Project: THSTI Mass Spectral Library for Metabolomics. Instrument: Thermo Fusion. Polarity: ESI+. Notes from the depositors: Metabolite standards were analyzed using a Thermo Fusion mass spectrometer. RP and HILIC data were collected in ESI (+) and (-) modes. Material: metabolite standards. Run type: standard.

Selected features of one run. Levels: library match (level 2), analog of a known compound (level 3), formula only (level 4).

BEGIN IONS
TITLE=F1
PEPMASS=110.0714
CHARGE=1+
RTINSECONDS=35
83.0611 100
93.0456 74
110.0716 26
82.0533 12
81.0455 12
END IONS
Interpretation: Likely formula C5H7N3 ([M+H]+, ion C5H8N3+).
Candidates for C5H7N3 [M+H]+, with the chance of each: 2-(1H-imidazol-5-yl)ethenamine, NC=Cc1cnc[nH]1: 0.07; 3,4-diaminopyridine, N=c1cc[nH]cc1N: 0.04; not listed: 0.89
Peak formulas, by exact mass: 81.0455 = C4H5N2+ (loss of CH3N); 83.0611 = C4H7N2+ (loss of HCN); 93.0456 = C5H5N2+ (loss of NH3); 110.0716 = precursor

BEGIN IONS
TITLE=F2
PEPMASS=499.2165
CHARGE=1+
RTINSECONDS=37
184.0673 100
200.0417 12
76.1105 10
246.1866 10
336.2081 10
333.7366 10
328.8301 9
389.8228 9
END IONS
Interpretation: No confident match or formula.

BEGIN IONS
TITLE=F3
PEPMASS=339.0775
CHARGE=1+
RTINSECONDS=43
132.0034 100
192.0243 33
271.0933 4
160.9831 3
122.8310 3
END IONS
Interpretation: No annotation.

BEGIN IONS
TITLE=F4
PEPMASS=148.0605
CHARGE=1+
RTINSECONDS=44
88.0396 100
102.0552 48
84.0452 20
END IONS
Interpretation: Likely formula C5H9NO4 ([M+H]+, ion C5H10NO4+). Likely class: Carboxylic acids and derivatives.
Candidates for C5H9NO4 [M+H]+, with the chance of each: glutamic acid, NC(CCC(=O)O)C(=O)O: 0.50; CC(N)(CC(=O)O)C(=O)O: 0.08; 3-Aminopentanedioic acid, NC(CC(=O)O)CC(=O)O: 0.07; N-methyl-d-aspartic acid, CNC(CC(=O)O)C(=O)O: 0.03; not listed: 0.32
Peak formulas, by exact mass: 84.0452 = C4H6NO+ (loss of CH2O2 + H2O); 88.0396 = C3H6NO2+ (loss of C2H4O2); 102.0552 = C4H8NO2+ (loss of CH2O2)

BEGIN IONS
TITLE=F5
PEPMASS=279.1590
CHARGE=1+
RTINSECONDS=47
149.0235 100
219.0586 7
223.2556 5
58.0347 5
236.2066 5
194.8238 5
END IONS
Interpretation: Likely formula C16H22O4 ([M+H]+, ion C16H23O4+). Likely class: Benzene and substituted derivatives.
Candidates for C16H22O4 [M+H]+, with the chance of each: Diisobutyl phthalate, CC(C)COC(=O)c1ccccc1C(=O)OCC(C)C: 0.30; Dibutyl phthalate, CCCCOC(=O)c1ccccc1C(=O)OCCCC: 0.06; Octyl hydrogen phthalate, CCCCCCCCOC(=O)c1ccccc1C(=O)O: 0.05; not listed: 0.59
Peak formulas, by exact mass: 149.0235 = C8H5O3+ (loss of C8H18O)

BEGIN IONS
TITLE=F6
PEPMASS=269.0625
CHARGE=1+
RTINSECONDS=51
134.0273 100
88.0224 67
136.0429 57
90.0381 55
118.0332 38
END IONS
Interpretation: Homocystine, C8H16N2O4S2, [M+H]+, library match (level 2). SMILES OC(=O)C(N)CCSSCCC(N)C(=O)O. Class: Carboxylic acids and derivatives.
Peak formulas, by exact mass: 88.0224 = C3H6NS+ (loss of C5H11NO4S); 90.0381 = C3H8NS+ (loss of C5H9NO4S); 118.0332 = C4H8NOS+ (loss of C4H9NO3S); 134.0273 = C4H8NO2S+ from *SCCC(N)C(=O)O; 136.0429 = C4H10NO2S+ from *SCCC(N)C(=O)O

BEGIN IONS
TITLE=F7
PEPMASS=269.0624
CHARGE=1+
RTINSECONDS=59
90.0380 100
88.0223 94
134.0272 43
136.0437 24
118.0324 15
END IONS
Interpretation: C8H16N2O4S2, seen as [M+H]+. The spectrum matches Homocystine, O=C(O)C(N)CCSSCCC(N)C(=O)O (MSI level 2).
Peak formulas, by exact mass: 88.0223 = C3H6NS+ (loss of C5H11NO4S); 90.0380 = C3H8NS+ (loss of C5H9NO4S); 118.0324 = C4H8NOS+ (loss of C4H9NO3S); 134.0272 = C4H8NO2S+ from *SCCC(N)C(=O)O; 136.0437 = C4H10NO2S+ from *SCCC(N)C(=O)O

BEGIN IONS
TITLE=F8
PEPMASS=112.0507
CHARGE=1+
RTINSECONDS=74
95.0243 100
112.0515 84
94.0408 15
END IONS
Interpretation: Likely formula C4H5N3O ([M+H]+, ion C4H6N3O+).
Candidates for C4H5N3O [M+H]+, with the chance of each: Cytosine, N=c1ccnc(O)[nH]1: 0.16; 1H-pyrazole-3-carboxamide, NC(=O)c1cc[nH]n1: 0.04; not listed: 0.80
Peak formulas, by exact mass: 94.0408 = C4H4N3+ (loss of H2O); 95.0243 = C4H3N2O+ (loss of NH3); 112.0515 = precursor

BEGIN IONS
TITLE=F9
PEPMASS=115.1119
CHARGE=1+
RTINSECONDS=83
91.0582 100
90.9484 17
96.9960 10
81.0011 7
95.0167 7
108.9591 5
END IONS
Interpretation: Not annotated.

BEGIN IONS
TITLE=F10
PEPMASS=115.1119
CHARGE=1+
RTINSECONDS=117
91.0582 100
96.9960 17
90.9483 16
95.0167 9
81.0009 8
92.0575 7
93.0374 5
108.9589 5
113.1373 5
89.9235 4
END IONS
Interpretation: No confident match or formula.

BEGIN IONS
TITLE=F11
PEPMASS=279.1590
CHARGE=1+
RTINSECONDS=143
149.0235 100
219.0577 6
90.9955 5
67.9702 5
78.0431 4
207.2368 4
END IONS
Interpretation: Likely formula C16H22O4 ([M+H]+, ion C16H23O4+). Likely class: Benzene and substituted derivatives.
Candidates for C16H22O4 [M+H]+, with the chance of each: Dibutyl phthalate, CCCCOC(=O)c1ccccc1C(=O)OCCCC: 0.35; Diisobutyl phthalate, CC(C)COC(=O)c1ccccc1C(=O)OCC(C)C: 0.08; Octyl hydrogen phthalate, CCCCCCCCOC(=O)c1ccccc1C(=O)O: 0.06; 2-Methyl butyl propyl phthalate, CCCOC(=O)c1ccccc1C(=O)OCC(C)CC: 0.03; not listed: 0.48
Peak formulas, by exact mass: 149.0235 = C8H5O3+ (loss of C8H18O)

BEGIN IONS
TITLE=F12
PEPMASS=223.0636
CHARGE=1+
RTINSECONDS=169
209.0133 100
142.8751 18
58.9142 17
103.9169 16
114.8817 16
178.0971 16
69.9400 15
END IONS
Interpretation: Not annotated.

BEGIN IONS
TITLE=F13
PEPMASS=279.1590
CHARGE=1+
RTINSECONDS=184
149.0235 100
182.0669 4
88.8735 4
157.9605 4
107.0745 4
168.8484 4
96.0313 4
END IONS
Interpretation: Likely formula C16H22O4 ([M+H]+, ion C16H23O4+). Likely class: Benzene and substituted derivatives.
Candidates for C16H22O4 [M+H]+, with the chance of each: Diisobutyl phthalate, CC(C)COC(=O)c1ccccc1C(=O)OCC(C)C: 0.30; Dibutyl phthalate, CCCCOC(=O)c1ccccc1C(=O)OCCCC: 0.07; Octyl hydrogen phthalate, CCCCCCCCOC(=O)c1ccccc1C(=O)O: 0.06; MEHP, CCCCC(CC)COC(=O)c1ccccc1C(=O)O: 0.05; not listed: 0.52
Peak formulas, by exact mass: 149.0235 = C8H5O3+ (loss of C8H18O)

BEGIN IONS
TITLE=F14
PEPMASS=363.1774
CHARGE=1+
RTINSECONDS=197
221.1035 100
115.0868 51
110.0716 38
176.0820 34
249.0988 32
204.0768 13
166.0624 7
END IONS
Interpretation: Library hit: Thyrotropin releasing hormone; C16H22N6O4; [M+H]+; NC(=O)C1CCCN1C(=O)C(Cc1cnc[nH]1)NC(=O)C1CCC(=O)N1.
Peak formulas, by exact mass: 110.0716 = C5H8N3+ histidine immonium; 115.0868 = C5H11N2O+ from *N1CCCC1C(N)=O; 176.0820 = C9H10N3O+ (loss of C7H13N3O3); 204.0768 = C10H10N3O2+ (loss of C6H13N3O2); 221.1035 = C10H13N4O2+ from *C(Cc1cnc[nH]1)NC(=O)C1CCC(=O)N1; 249.0988 = C11H13N4O3+ from *C(=O)C(Cc1cnc[nH]1)NC(=O)C1CCC(=O)N1

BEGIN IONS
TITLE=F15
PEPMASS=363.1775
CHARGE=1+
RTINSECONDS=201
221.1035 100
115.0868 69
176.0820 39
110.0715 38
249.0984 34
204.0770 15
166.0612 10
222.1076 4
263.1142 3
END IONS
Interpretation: [M+H]+, C16H22N6O4, O=C(NC(Cc1cnc[nH]1)C(=O)N1CCCC1C(N)=O)C1CCC(=O)N1, Thyrotropin releasing hormone [level 2].
Peak formulas, by exact mass: 110.0715 = C5H8N3+ histidine immonium; 115.0868 = C5H11N2O+ from *N1CCCC1C(N)=O; 166.0612 = C7H8N3O2+ (loss of C9H15N3O2); 176.0820 = C9H10N3O+ (loss of C7H13N3O3); 204.0770 = C10H10N3O2+ (loss of C6H13N3O2); 221.1035 = C10H13N4O2+ from *C(Cc1cnc[nH]1)NC(=O)C1CCC(=O)N1; 249.0984 = C11H13N4O3+ from *C(=O)C(Cc1cnc[nH]1)NC(=O)C1CCC(=O)N1; 263.1142 = C12H15N4O3+ (loss of C4H8N2O)

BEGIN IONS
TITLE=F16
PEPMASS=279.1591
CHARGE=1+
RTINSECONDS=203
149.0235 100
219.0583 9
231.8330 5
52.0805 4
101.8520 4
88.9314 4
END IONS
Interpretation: Likely formula C16H22O4 ([M+H]+, ion C16H23O4+).
Candidates for C16H22O4 [M+H]+, with the chance of each: Diisobutyl phthalate, CC(C)COC(=O)c1ccccc1C(=O)OCC(C)C: 0.30; Dibutyl phthalate, CCCCOC(=O)c1ccccc1C(=O)OCCCC: 0.06; Octyl hydrogen phthalate, CCCCCCCCOC(=O)c1ccccc1C(=O)O: 0.05; not listed: 0.59
Peak formulas, by exact mass: 149.0235 = C8H5O3+ (loss of C8H18O)

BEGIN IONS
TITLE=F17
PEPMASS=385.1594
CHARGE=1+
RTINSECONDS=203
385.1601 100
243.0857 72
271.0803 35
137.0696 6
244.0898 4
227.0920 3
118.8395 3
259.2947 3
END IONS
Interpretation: Thyrotropin releasing hormone, NC(=O)C1CCCN1C(=O)C(Cc1cnc[nH]1)NC(=O)C1CCC(=O)N1 or a close isomer (C16H22N6O4, [M+Na]+). Likely class: Polypeptides.
Candidates for C16H22N6O4 [M+Na]+, with the chance of each: Thyrotropin releasing hormone, NC(=O)C1CCCN1C(=O)C(Cc1cnc[nH]1)NC(=O)C1CCC(=O)N1: 0.99; not listed: 0.01
Peak formulas, by exact mass: 137.0696 = C5H10N2NaO+; 243.0857 = C10H12N4NaO2+ (loss of C6H10N2O2); 271.0803 = C11H12N4NaO3+ (loss of C5H10N2O); 385.1601 = precursor

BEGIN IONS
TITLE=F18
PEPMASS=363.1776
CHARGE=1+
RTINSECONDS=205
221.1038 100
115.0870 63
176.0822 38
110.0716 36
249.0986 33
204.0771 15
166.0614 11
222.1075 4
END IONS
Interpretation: Neutral formula C16H22N6O4 ([M+H]+); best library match Thyrotropin releasing hormone, SMILES NC(=O)C1CCCN1C(=O)C(Cc1cnc[nH]1)NC(=O)C1CCC(=O)N1.
Peak formulas, by exact mass: 110.0716 = C5H8N3+ histidine immonium; 115.0870 = C5H11N2O+ from *N1CCCC1C(N)=O; 166.0614 = C7H8N3O2+ (loss of C9H15N3O2); 176.0822 = C9H10N3O+ (loss of C7H13N3O3); 204.0771 = C10H10N3O2+ (loss of C6H13N3O2); 221.1038 = C10H13N4O2+ from *C(Cc1cnc[nH]1)NC(=O)C1CCC(=O)N1; 249.0986 = C11H13N4O3+ from *C(=O)C(Cc1cnc[nH]1)NC(=O)C1CCC(=O)N1

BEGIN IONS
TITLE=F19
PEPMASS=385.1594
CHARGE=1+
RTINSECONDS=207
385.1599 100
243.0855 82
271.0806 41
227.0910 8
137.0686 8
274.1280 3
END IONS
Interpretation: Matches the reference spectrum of Thyrotropin releasing hormone. Formula C16H22N6O4, ion [M+Na]+, structure NC(=O)C1CCCN1C(=O)C(Cc1cnc[nH]1)NC(=O)C1CCC(=O)N1. (Organic acids and derivatives / Carboxylic acids and derivatives).
Peak formulas, by exact mass: 137.0686 = C5H10N2NaO+; 227.0910 = C10H12N4NaO+ (loss of C6H10N2O3); 243.0855 = C10H12N4NaO2+ (loss of C6H10N2O2); 271.0806 = C11H12N4NaO3+ (loss of C5H10N2O); 274.1280 = C11H17N5NaO2+ (loss of C5H5NO2); 385.1599 = precursor

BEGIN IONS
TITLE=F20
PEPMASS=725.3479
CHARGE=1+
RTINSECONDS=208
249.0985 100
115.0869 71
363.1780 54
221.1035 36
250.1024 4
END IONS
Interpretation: Composition C32H45N12O8+; not identified further. Likely class: Polypeptides.
Peak formulas, by exact mass: 115.0869 = C5H11N2O+; 221.1035 = C10H13N4O2+; 249.0985 = C11H13N4O3+

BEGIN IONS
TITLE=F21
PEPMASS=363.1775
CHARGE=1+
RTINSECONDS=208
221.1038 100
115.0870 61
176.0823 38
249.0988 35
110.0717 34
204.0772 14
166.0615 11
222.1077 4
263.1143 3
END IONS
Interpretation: Putatively Thyrotropin releasing hormone (C16H22N6O4, [M+H]+): NC(=O)C1CCCN1C(=O)C(Cc1cnc[nH]1)NC(=O)C1CCC(=O)N1.
Peak formulas, by exact mass: 110.0717 = C5H8N3+ histidine immonium; 115.0870 = C5H11N2O+ from *N1CCCC1C(N)=O; 166.0615 = C7H8N3O2+ (loss of C9H15N3O2); 176.0823 = C9H10N3O+ (loss of C7H13N3O3); 204.0772 = C10H10N3O2+ (loss of C6H13N3O2); 221.1038 = C10H13N4O2+ from *C(Cc1cnc[nH]1)NC(=O)C1CCC(=O)N1; 249.0988 = C11H13N4O3+ from *C(=O)C(Cc1cnc[nH]1)NC(=O)C1CCC(=O)N1; 263.1143 = C12H15N4O3+ (loss of C4H8N2O)

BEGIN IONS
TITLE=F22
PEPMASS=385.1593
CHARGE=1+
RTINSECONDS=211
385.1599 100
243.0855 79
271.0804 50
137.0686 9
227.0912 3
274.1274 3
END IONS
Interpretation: Level 2: Thyrotropin releasing hormone | C16H22N6O4 | [M+Na]+ | C(=O)(C(Cc1cnc[nH]1)NC(=O)C1CCC(=O)N1)N1CCCC1C(N)=O.
Peak formulas, by exact mass: 137.0686 = C5H10N2NaO+; 227.0912 = C10H12N4NaO+ (loss of C6H10N2O3); 243.0855 = C10H12N4NaO2+ (loss of C6H10N2O2); 271.0804 = C11H12N4NaO3+ (loss of C5H10N2O); 274.1274 = C11H17N5NaO2+ (loss of C5H5NO2); 385.1599 = precursor

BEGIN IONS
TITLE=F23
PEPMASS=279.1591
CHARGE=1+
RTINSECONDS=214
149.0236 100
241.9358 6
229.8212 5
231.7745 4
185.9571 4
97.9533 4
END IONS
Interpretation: Likely formula C16H22O4 ([M+H]+, ion C16H23O4+).
Candidates for C16H22O4 [M+H]+, with the chance of each: Diisobutyl phthalate, CC(C)COC(=O)c1ccccc1C(=O)OCC(C)C: 0.30; Dibutyl phthalate, CCCCOC(=O)c1ccccc1C(=O)OCCCC: 0.07; Octyl hydrogen phthalate, CCCCCCCCOC(=O)c1ccccc1C(=O)O: 0.05; MEHP, CCCCC(CC)COC(=O)c1ccccc1C(=O)O: 0.05; not listed: 0.53
Peak formulas, by exact mass: 149.0236 = C8H5O3+ (loss of C8H18O)

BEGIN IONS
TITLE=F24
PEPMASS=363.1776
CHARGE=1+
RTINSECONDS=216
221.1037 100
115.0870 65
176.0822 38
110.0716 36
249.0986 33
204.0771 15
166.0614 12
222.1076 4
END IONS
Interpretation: Putatively Thyrotropin releasing hormone (C16H22N6O4, [M+H]+): NC(=O)C1CCCN1C(=O)C(Cc1cnc[nH]1)NC(=O)C1CCC(=O)N1.
Peak formulas, by exact mass: 110.0716 = C5H8N3+ histidine immonium; 115.0870 = C5H11N2O+ from *N1CCCC1C(N)=O; 166.0614 = C7H8N3O2+ (loss of C9H15N3O2); 176.0822 = C9H10N3O+ (loss of C7H13N3O3); 204.0771 = C10H10N3O2+ (loss of C6H13N3O2); 221.1037 = C10H13N4O2+ from *C(Cc1cnc[nH]1)NC(=O)C1CCC(=O)N1; 249.0986 = C11H13N4O3+ from *C(=O)C(Cc1cnc[nH]1)NC(=O)C1CCC(=O)N1

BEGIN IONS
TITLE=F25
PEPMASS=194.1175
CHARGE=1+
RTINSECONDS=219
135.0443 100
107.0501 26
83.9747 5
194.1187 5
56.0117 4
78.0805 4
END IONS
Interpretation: Composition C11H16NO2+; not identified further.
Peak formulas, by exact mass: 107.0501 = C7H7O+ (loss of C4H9NO); 135.0443 = C8H7O2+ (loss of C3H9N); 194.1187 = precursor

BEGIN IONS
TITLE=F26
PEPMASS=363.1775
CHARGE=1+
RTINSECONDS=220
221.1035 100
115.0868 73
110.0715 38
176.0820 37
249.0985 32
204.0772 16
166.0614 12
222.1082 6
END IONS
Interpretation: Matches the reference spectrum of Thyrotropin releasing hormone. Formula C16H22N6O4, ion [M+H]+, structure NC(=O)C1CCCN1C(=O)C(Cc1cnc[nH]1)NC(=O)C1CCC(=O)N1.
Peak formulas, by exact mass: 110.0715 = C5H8N3+ histidine immonium; 115.0868 = C5H11N2O+ from *N1CCCC1C(N)=O; 166.0614 = C7H8N3O2+ (loss of C9H15N3O2); 176.0820 = C9H10N3O+ (loss of C7H13N3O3); 204.0772 = C10H10N3O2+ (loss of C6H13N3O2); 221.1035 = C10H13N4O2+ from *C(Cc1cnc[nH]1)NC(=O)C1CCC(=O)N1; 249.0985 = C11H13N4O3+ from *C(=O)C(Cc1cnc[nH]1)NC(=O)C1CCC(=O)N1

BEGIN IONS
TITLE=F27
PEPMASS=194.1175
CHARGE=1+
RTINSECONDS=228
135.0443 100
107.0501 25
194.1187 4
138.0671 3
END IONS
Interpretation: Composition C11H16NO2+; not identified further.
Peak formulas, by exact mass: 107.0501 = C7H7O+ (loss of C4H9NO); 135.0443 = C8H7O2+ (loss of C3H9N); 194.1187 = precursor

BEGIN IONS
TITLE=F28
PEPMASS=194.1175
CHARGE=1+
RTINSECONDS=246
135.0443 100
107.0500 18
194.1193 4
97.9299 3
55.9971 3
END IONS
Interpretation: Composition C11H16NO2+; not identified further.
Peak formulas, by exact mass: 107.0500 = C7H7O+ (loss of C4H9NO); 135.0443 = C8H7O2+ (loss of C3H9N); 194.1193 = precursor

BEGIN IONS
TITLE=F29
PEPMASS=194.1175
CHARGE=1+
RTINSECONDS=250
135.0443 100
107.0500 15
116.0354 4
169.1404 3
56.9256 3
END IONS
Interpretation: Composition C11H16NO2+; not identified further.
Peak formulas, by exact mass: 107.0500 = C7H7O+ (loss of C4H9NO); 135.0443 = C8H7O2+ (loss of C3H9N)

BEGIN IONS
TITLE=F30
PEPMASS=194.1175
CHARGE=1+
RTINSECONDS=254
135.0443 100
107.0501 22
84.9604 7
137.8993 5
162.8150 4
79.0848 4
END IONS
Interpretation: Composition C11H16NO2+; not identified further.
Peak formulas, by exact mass: 107.0501 = C7H7O+ (loss of C4H9NO); 135.0443 = C8H7O2+ (loss of C3H9N)

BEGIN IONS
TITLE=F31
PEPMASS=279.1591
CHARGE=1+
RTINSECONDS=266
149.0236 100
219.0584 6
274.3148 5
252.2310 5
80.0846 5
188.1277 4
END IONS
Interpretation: Likely formula C16H22O4 ([M+H]+, ion C16H23O4+). Likely class: Benzene and substituted derivatives.
Candidates for C16H22O4 [M+H]+, with the chance of each: Diisobutyl phthalate, CC(C)COC(=O)c1ccccc1C(=O)OCC(C)C: 0.30; Dibutyl phthalate, CCCCOC(=O)c1ccccc1C(=O)OCCCC: 0.07; Octyl hydrogen phthalate, CCCCCCCCOC(=O)c1ccccc1C(=O)O: 0.05; MEHP, CCCCC(CC)COC(=O)c1ccccc1C(=O)O: 0.05; not listed: 0.53
Peak formulas, by exact mass: 149.0236 = C8H5O3+ (loss of C8H18O)

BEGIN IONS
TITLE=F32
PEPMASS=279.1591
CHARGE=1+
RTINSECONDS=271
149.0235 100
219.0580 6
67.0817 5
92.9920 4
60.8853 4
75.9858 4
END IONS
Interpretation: Likely formula C16H22O4 ([M+H]+, ion C16H23O4+). Likely class: Benzene and substituted derivatives.
Candidates for C16H22O4 [M+H]+, with the chance of each: Dibutyl phthalate, CCCCOC(=O)c1ccccc1C(=O)OCCCC: 0.35; Diisobutyl phthalate, CC(C)COC(=O)c1ccccc1C(=O)OCC(C)C: 0.08; Octyl hydrogen phthalate, CCCCCCCCOC(=O)c1ccccc1C(=O)O: 0.06; not listed: 0.51
Peak formulas, by exact mass: 149.0235 = C8H5O3+ (loss of C8H18O)

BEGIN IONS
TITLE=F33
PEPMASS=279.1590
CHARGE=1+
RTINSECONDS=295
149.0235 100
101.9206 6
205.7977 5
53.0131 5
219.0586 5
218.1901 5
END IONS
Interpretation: Likely formula C16H22O4 ([M+H]+, ion C16H23O4+). Likely class: Benzene and substituted derivatives.
Candidates for C16H22O4 [M+H]+, with the chance of each: Dibutyl phthalate, CCCCOC(=O)c1ccccc1C(=O)OCCCC: 0.35; Diisobutyl phthalate, CC(C)COC(=O)c1ccccc1C(=O)OCC(C)C: 0.07; Octyl hydrogen phthalate, CCCCCCCCOC(=O)c1ccccc1C(=O)O: 0.06; MEHP, CCCCC(CC)COC(=O)c1ccccc1C(=O)O: 0.04; not listed: 0.48
Peak formulas, by exact mass: 149.0235 = C8H5O3+ (loss of C8H18O)
